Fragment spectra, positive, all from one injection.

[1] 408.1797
s [over 25%]:
105.0334 [C7H5O+],408.1801 [C24H26NO5+ precursor]
m [5 to 25%]:
149.0596 [C9H9O2+],164.1068 [C10H14NO+],332.1275 [C21H18NO3+],345.1356 [C22H19NO3+•],346.1435 [C22H20NO3+],363.1463 [C22H21NO4+•],390.1697 [C24H24NO4+]
w [up to 5%]:
120.0807,133.0883,146.0962,211.0752 [C14H11O2+],226.0859 [C14H12NO2+],286.1438,314.1169 [C21H16NO2+],328.1327 [C22H18NO2+],330.1120,364.1542 [C22H22NO4+],372.1591 [C24H22NO3+]
Annotation: Ion C24H26NO5+, likely [M+H]+ of C24H25NO5; structure open. Class: Benzene and substituted derivatives. RT 3.6 min.

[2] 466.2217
s [over 25%]:
167.0339 [C8H7O4+],178.1226 [C11H16NO+],227.0703 [C14H11O3+],240.1593 [C13H22NO3+],466.2220 [C27H32NO6+ precursor]
m [5 to 25%]:
133.0884,134.0964 [C9H12N+],135.0804 [C9H11O+],146.0964 [C10H12N+],149.0232 [C8H5O3+],160.1120 [C11H14N+],190.1225 [C12H16NO+],346.1432 [C22H20NO3+],404.1855 [C25H26NO4+]
w [up to 5%]:
105.0334,113.0597 [C6H9O2+],131.0725,132.0806 [C9H10N+],136.0839,148.1117,152.1068 [C9H14NO+],162.1279 [C11H16N+],164.1071 [C10H14NO+],172.1120 [C12H14N+],179.1064,226.1435,241.0852 [C15H13O3+],252.1598 [C14H22NO3+],328.1324,448.2108
Annotation: Ion formula probably C27H32NO6+. RT 3.6 min.

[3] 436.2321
s [over 25%]:
117.0546 [C5H9O3+],135.0804 [C9H11O+],209.1172 [C12H17O3+],251.1276 [C14H19O4+]
m [5 to 25%]:
89.0598 [C4H9O2+],123.0804 [C8H11O+],133.0859 [C6H13O3+],151.0754 [C9H11O2+],169.0859 [C9H13O3+],173.0961 [C12H13O+],191.1065 [C12H15O2+],213.1118 [C11H17O4+]
w [up to 5%]:
83.0856,107.0491,113.0597,319.1747,401.1960
Annotation: Ion C23H34NO7+, likely [M+NH4]+ of C23H30O7; structure open. Class: Benzene and substituted derivatives. RT 3.6 min.
Candidates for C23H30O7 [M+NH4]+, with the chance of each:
0.12 CC(=O)OCC(O)COc1ccc(C(C)(C)c2ccc(OCC(O)CO)cc2)cc1 (in silico)
0.88 something else

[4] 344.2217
s [over 25%]:
268.1691 [C18H22NO+],344.2219 [C21H30NO3+ precursor]
m [5 to 25%]:
164.1069 [C10H14NO+],299.1873 [C19H25NO2+•],326.2110 [C21H28NO2+]
w [up to 5%]:
120.0807 [C8H10N+],133.0882,146.0963 [C10H12N+],151.0992,223.1120,226.1224 [C15H16NO+],240.1381 [C16H18NO+],253.1453,258.1485,266.1535 [C18H20NO+],281.1767,282.1843 [C19H24NO+],283.1925,284.1645,300.1950 [C19H26NO2+]
Annotation: Ion C21H30NO3+, likely [M+H]+ of C21H29NO3; structure open. RT 3.7 min.

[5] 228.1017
s [over 25%]:
105.0334 [C7H5O+]
m [5 to 25%]:
81.0700 [C6H9+],83.0856,95.0854,109.1011,175.1480,228.1018 [C14H14NO2+ precursor]
w [up to 5%]:
97.1011,133.1010,193.1585
Annotation: Composition C14H14NO2+; not identified further. RT 3.7 min.

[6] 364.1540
s [over 25%]:
105.0335 [C7H5O+],364.1541 [C22H22NO4+ precursor]
m [5 to 25%]:
120.0807 [C8H10N+],133.0884,149.0596 [C9H9O2+],242.1173 [C15H16NO2+],268.0965 [C16H14NO3+],304.0961 [C19H14NO3+],346.1437 [C22H20NO3+]
w [up to 5%]:
146.0962 [C10H12N+],151.0991,242.0815,300.1017 [C20H14NO2+],301.1096,319.1200
Annotation: Composition C22H22NO4+; not identified further. RT 3.7 min.

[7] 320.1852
s [over 25%]:
105.0335 [C7H5O+],190.1226 [C12H16NO+],320.1854 [C18H26NO4+ precursor]
m [5 to 25%]:
81.0700 [C6H9+],95.0855 [C7H11+],125.0597 [C7H9O2+],134.0963 [C9H12N+],135.0804 [C9H11O+],152.1069 [C9H14NO+],172.1117 [C12H14N+],185.0810 [C9H13O4+],188.1070 [C12H14NO+],242.0812,260.1281 [C15H18NO3+],302.1743 [C18H24NO3+]
w [up to 5%]:
91.0541 [C7H7+],107.0490 [C7H7O+],108.0806 [C7H10N+],111.0439 [C6H7O2+],113.0595 [C6H9O2+],119.0727,120.0808 [C8H10N+],123.0804 [C8H11O+],132.0807 [C9H10N+],144.0807,145.0885,146.0964,151.0758 [C9H11O2+],151.0995,157.0860 [C8H13O3+],162.0913,162.1278,169.0858 [C9H13O3+],284.1640,302.2455,303.1787
Annotation: Composition C18H26NO4+; not identified further. RT 3.7 min.

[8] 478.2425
s [over 25%]:
135.0802 [C9H11O+],209.1170 [C12H17O3+]
m [5 to 25%]:
113.0596 [C6H9O2+],159.0651 [C7H11O4+],173.0959 [C12H13O+],191.1064 [C12H15O2+],201.0908 [C13H13O2+],265.1430 [C15H21O4+],293.1375 [C16H21O5+],369.1692 [C22H25O5+]
w [up to 5%]:
85.0284,107.0490 [C7H7O+],219.1014,275.1272,387.1797
Annotation: Ion C25H36NO8+, likely [M+NH4]+ of C25H32O8; structure open. Class: Benzene and substituted derivatives. RT 3.8 min.

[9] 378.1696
s [over 25%]:
152.1068 [C9H14NO+],164.1069 [C10H14NO+],227.0701 [C14H11O3+]
m [5 to 25%]:
121.0885,134.0963 [C9H12N+],146.0963 [C10H12N+],149.0232 [C8H5O3+],167.0337 [C8H7O4+],378.1698 [C23H24NO4+ precursor]
w [up to 5%]:
131.0728,135.0802 [C9H11O+],179.1065 [C11H15O2+]
Annotation: Ion formula probably C23H24NO4+. RT 3.8 min.

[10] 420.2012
s [over 25%]:
135.0804 [C9H11O+],235.0964 [C13H15O4+]
m [5 to 25%]:
173.0961 [C12H13O+]
w [up to 5%]:
113.0597,191.1064,209.1171 [C12H17O3+]
Annotation: Ion C22H30NO7+, likely [M+NH4]+ of C22H26O7; structure open. Class: Benzene and substituted derivatives. RT 3.8 min.
Candidates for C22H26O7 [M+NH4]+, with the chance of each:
0.21 CC(C)(c1ccc(OCC(O)CO)cc1)c1ccc(OCC2COC(=O)O2)cc1 (in silico)
0.79 something else

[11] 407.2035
s [over 25%]:
407.2020 [C20H32NaO7+ precursor]
m [5 to 25%]:
117.0546 [C5H9O3+],118.0580,135.0804 [C9H11O+],179.1066 [C11H15O2+],180.1100,351.1414 [C16H24NaO7+]
w [up to 5%]:
95.0852 [C7H11+],99.0440 [C5H7O2+],100.0472,113.0597 [C6H9O2+],136.0839,251.1264,252.1306,354.2702
Annotation: Ion C20H32NaO7+, likely [M+Na]+ of C20H32O7; structure open. Another ion of the same compound would help confirm this. RT 3.9 min.

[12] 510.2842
s [over 25%]:
164.1070 [C10H14NO+],510.2848 [C30H40NO6+ precursor]
m [5 to 25%]:
120.0807 [C8H10N+],134.0963 [C9H12N+],135.0803 [C9H11O+],173.0960 [C12H13O+],190.1225 [C12H16NO+],209.1171 [C12H17O3+]
w [up to 5%]:
107.0490 [C7H7O+],144.0809 [C10H10N+],145.0885,146.0963 [C10H12N+],148.1119 [C10H14N+],152.1070 [C9H14NO+],162.1272,172.1120 [C12H14N+],191.1067,208.1331 [C12H18NO2+],492.2745 [C30H38NO5+]
Annotation: Composition C30H40NO6+; not identified further. Class: Benzene and substituted derivatives. RT 4.0 min.

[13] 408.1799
s [over 25%]:
332.1276 [C21H18NO3+],408.1803 [C24H26NO5+ precursor]
m [5 to 25%]:
105.0334 [C7H5O+],120.0806 [C8H10N+],134.0599 [C8H8NO+],146.0963 [C10H12N+],164.1068 [C10H14NO+],178.0861 [C10H12NO2+],363.1463 [C22H21NO4+•],390.1699 [C24H24NO4+]
w [up to 5%]:
133.0884,135.0440,149.0596 [C9H9O2+],151.0991 [C9H13NO+•],177.1146,286.1433,314.1169 [C21H16NO2+],319.1196,330.1122 [C21H16NO3+],346.1436 [C22H20NO3+],364.1542 [C22H22NO4+],372.1598 [C24H22NO3+]
Annotation: Ion C24H26NO5+, likely [M+H]+ of C24H25NO5; structure open. Class: Benzene and substituted derivatives. RT 4.0 min.

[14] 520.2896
s [over 25%]:
99.0804 [C6H11O+],127.0753 [C7H11O2+],135.0803 [C9H11O+],173.0960 [C12H13O+],209.1172 [C12H17O3+]
m [5 to 25%]:
113.0596 [C6H9O2+],161.0962 [C11H13O+],191.1064 [C12H15O2+],201.1117 [C10H17O4+],485.2537 [C28H37O7+]
w [up to 5%]:
107.0491,143.0702,179.1068,341.1746
Annotation: Ion C28H42NO8+, likely [M+NH4]+ of C28H38O8; structure open. RT 4.0 min.

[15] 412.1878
s [over 25%]:
161.0960 [C11H13O+],167.0258 [C9H8ClO+],185.0362 [C9H10ClO2+],227.0833 [C12H16ClO2+]
m [5 to 25%]:
119.0491 [C8H7O+],131.0490 [C9H7O+],149.0597 [C9H9O2+],191.1066 [C12H15O2+],209.1171 [C12H17O3+]
w [up to 5%]:
135.0802
Annotation: Ion C21H31ClNO5+, likely [M+NH4]+ of C21H27ClO5; structure open. RT 4.1 min.
Candidates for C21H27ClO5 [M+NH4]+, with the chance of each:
0.21 CC(C)(c1ccc(OCC(O)CO)cc1)c1ccc(OCC(O)CCl)cc1
0.79 something else

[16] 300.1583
s [over 25%]:
149.0596 [C9H9O2+],178.1224 [C11H16NO+]
m [5 to 25%]:
105.0334 [C7H5O+],133.0884,134.0962 [C9H12N+],160.1119 [C11H14N+],300.1586 [C18H22NO3+ precursor]
Annotation: Ion C18H22NO3+, likely [M+H]+ of C18H21NO3; structure open. Class: Benzene and substituted derivatives. RT 4.1 min.
Candidates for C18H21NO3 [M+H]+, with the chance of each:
0.12 Cc1cccc(N(CCO)CCOC(=O)c2ccccc2)c1 (in silico)
0.03 Cc1ccc(N(CCO)CCOC(=O)c2ccccc2)cc1 (in silico)
0.85 something else

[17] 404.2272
s [over 25%]:
113.0596 [C6H9O2+]
m [5 to 25%]:
123.0803 [C8H11O+],135.0803 [C9H11O+],143.0702 [C7H11O3+],151.0753 [C9H11O2+]
w [up to 5%]:
95.0855,169.0858,213.1119 [C11H17O4+]
Annotation: Ion C19H34NO8+, likely [M+NH4]+ of C19H30O8; structure open. RT 4.1 min.

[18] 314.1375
s [over 25%]:
105.0334 [C7H5O+],314.1385 [C18H20NO4+ precursor]
m [5 to 25%]:
149.0596 [C9H9O2+],162.0912 [C10H12NO+],192.1017 [C11H14NO2+],269.1041 [C16H15NO3+•]
w [up to 5%]:
175.0990,193.1095,296.1273 [C18H18NO3+]
Annotation: Ion formula probably C18H20NO4+. RT 4.2 min.

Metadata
Source: Homo sapiens
Mass spectrometer: Q Exactive
Sample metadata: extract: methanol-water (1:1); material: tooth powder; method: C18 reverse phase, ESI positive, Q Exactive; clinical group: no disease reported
Dataset: phase2 1000 teeth
